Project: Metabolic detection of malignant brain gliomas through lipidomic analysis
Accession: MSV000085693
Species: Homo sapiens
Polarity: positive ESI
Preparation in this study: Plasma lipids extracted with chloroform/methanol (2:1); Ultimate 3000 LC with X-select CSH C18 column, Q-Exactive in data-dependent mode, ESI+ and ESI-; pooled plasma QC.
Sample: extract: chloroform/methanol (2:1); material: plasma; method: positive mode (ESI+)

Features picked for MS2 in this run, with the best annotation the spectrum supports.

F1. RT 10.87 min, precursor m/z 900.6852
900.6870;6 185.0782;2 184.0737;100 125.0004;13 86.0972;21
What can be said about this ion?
Composition C54H95NO7P+; not identified further. Class: Glycerophospholipids.
Assigned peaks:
  900.6870: precursor
  184.0737: C5H15NO4P+
  125.0004: C2H6O4P+
  86.0972: C5H12N+

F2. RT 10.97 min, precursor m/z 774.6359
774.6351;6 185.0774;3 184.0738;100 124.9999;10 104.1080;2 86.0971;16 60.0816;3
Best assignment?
[M+H]+ of PC O-36:1, C44H88NO7P (rule-based lipid annotation).
Assigned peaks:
  774.6351: precursor
  184.0738: C5H15NO4P+
  124.9999: C2H6O4P+
  86.0971: C5H12N+

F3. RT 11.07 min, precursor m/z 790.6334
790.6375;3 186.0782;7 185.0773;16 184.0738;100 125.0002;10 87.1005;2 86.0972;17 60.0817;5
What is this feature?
Level 3: PC 36:0 | C44H88NO8P | [M+H]+. Sum composition; the individual chains are not resolved.
Assigned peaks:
  790.6375: precursor
  184.0738: C5H15NO4P+
  125.0002: C2H6O4P+
  86.0972: C5H12N+
  60.0817: C3H10N+

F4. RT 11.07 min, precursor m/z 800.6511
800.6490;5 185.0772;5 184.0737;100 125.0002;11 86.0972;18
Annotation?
[M+H]+ of PC O-38:2, C46H90NO7P (rule-based lipid annotation).
Assigned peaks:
  800.6490: precursor
  184.0737: C5H15NO4P+
  125.0002: C2H6O4P+
  86.0972: C5H12N+

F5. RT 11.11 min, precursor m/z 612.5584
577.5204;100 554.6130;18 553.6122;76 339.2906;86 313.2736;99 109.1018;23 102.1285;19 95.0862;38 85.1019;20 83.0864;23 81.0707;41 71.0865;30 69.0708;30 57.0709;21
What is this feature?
Composition C37H74NO5+; not identified further. Class: Glycerolipids.
Assigned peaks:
  577.5204: C37H69O4+ (loss of H2O + NH3)
  339.2906: C21H39O3+
  109.1018: C8H13+
  95.0862: C7H11+
  85.1019: C6H13+
  83.0864: C6H11+
  81.0707: C6H9+
  71.0865: C5H11+
  69.0708: C5H9+
  57.0709: C4H9+
